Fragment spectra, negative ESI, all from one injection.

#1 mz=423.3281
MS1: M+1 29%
141.0925; 1 [C8H13O2-],
152.9958; 1,
205.1606; 17 [C14H21O-],
206.1640; 1,
423.3296; 100 [C29H43O2- precursor]
-> Ion formula C29H43O2-; adduct and structure open. Class: Benzene and substituted derivatives. Estimated probability 0.99. Retention 7.0 min. Collision energy 30.
Structure candidates for C29H44O2 [M-H]-, most likely first: Antioxidant 702, CC(C)(C)c1cc(Cc2cc(C(C)(C)C)c(O)c(C(C)(C)C)c2)cc(C(C)(C)C)c1O (0.07) | CC(C)CCCCCc1ccc(O)c(Cc2cc(CCCCCC(C)C)ccc2O)c1 (0.04) | 2-[(2-hydroxy-3-octylphenyl)methyl]-6-octylphenol, CCCCCCCCc1cccc(Cc2cccc(CCCCCCCC)c2O)c1O (0.04) | CCCCCCCc1cc(C)cc(Cc2cc(C)cc(CCCCCCC)c2O)c1O (0.04) | 2,4-dibutyl-6-[(3,5-dibutyl-2-hydroxyphenyl)methyl]phenol, CCCCc1cc(CCCC)c(O)c(Cc2cc(CCCC)cc(CCCC)c2O)c1 (0.04) | other (0.77)

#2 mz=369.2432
86.0758; 1,
163.1134; 32 [C11H15O-],
168.9900; 3,
193.1239; 27 [C12H17O2-],
196.1709; 1,
323.1540; 2,
323.3331; 3,
337.2201; 10,
369.2449; 100 [C24H33O3- precursor]
-> Likely formula C24H34O3 ([M-H]-, ion C24H33O3-). Class: Benzene and substituted derivatives. Estimated probability 0.98. Retention 7.1 min. Collision energy 30.

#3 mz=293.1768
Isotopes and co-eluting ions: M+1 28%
51.9340; 4,
52.9666; 4,
71.0143; 7 [C3H3O2-],
85.0571; 3,
168.0047; 4,
212.8600; 3,
213.0244; 3,
220.1478; 34 [C14H20O2-•],
221.1555; 100 [C14H21O2-],
236.1064; 99 [C13H16O4-•],
236.1353; 6,
237.1113; 7,
240.0649; 4,
293.1797; 24 [C17H25O4- precursor]
-> Ion formula C17H25O4-; adduct and structure open. Estimated probability 1.00. Retention 7.1 min. Collision energy 30.

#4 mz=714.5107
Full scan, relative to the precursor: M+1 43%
78.9593; 6 [O3P-],
116.9292; 8,
140.0123; 6 [C2H7NO4P-],
152.9961; 7 [C3H6O5P-],
196.0390; 4 [C5H11NO5P-],
253.2180; 33 [C16H29O2-],
255.2337; 51 [C16H31O2-],
256.2372; 16,
279.2340; 44 [C18H31O2-],
280.2371; 42,
281.2491; 100 [C18H33O2-],
282.2515; 7,
297.2803; 6 [C19H37O2-],
452.2814; 3
-> Level 3: PE 34:2 | C39H74NO8P | [M-H]-. Retention 7.0 min. Collision energy 30.

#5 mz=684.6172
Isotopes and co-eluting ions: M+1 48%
255.2334; 14 [C16H31O2-],
267.2338; 59 [C17H31O2-],
338.3438; 22 [C22H44NO-],
339.3275; 43 [C22H43O2-],
364.3593; 13 [C24H46NO-],
380.3547; 13 [C24H46NO2-],
382.3700; 100 [C24H48NO2-],
394.3699; 86 [C25H48NO2-],
505.3227; 11,
506.3241; 29,
602.5905; 24 [C40H76NO2-],
620.6002; 11 [C40H78NO3-],
638.6113; 85 [C40H80NO4-],
639.6143; 14
-> Ion formula C41H82NO6-; adduct and structure open. Class: Sphingolipids. Estimated probability 1.00. Retention 7.0 min. Collision energy 30.

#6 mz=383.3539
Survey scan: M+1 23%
64.0258; 1,
222.2436; 1,
262.2943; 1,
337.3487; 23 [C23H45O-],
338.3509; 2,
383.3547; 100 [C24H47O3- precursor]
-> Ion formula C24H47O3-; adduct and structure open. Class: Fatty Acyls. Estimated probability 0.99. Retention 7.1 min. Collision energy 30.

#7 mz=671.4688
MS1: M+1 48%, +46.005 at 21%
78.9593; 18 [O3P-],
96.9699; 3,
116.9289; 5,
118.0513; 2,
130.0513; 2,
152.9963; 50 [C3H6O5P-],
253.2177; 2,
255.2336; 100 [C16H31O2-],
256.2370; 8,
279.2338; 41 [C18H31O2-],
280.2366; 3,
374.2930; 3,
391.2267; 9 [C19H36O6P-],
409.2370; 7 [C19H38O7P-]
-> Lipid: PA 16:0_18:2 (C37H69O8P, [M-H]-). Double-bond positions are not determined. Retention 7.0 min. Collision energy 30.

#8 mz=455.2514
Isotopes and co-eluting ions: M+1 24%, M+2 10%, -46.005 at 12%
133.0663; 23 [C9H9O-],
391.2356; 100 [C19H35O8-],
392.2376; 10,
409.2462; 89 [C19H37O9-],
410.2484; 9
-> The ion is best explained as C20H39O11-. Retention 7.1 min. Collision energy 30.

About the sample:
Acquired on: Thermo Orbitrap Exploris 120
Preparation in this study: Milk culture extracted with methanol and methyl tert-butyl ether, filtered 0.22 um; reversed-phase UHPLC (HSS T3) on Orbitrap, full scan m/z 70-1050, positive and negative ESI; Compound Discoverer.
Method: negative ion mode
Treatment: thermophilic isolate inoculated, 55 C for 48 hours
Group: thermophile
Material: sterilized milk culture
Strain: isolate BR2
Dataset: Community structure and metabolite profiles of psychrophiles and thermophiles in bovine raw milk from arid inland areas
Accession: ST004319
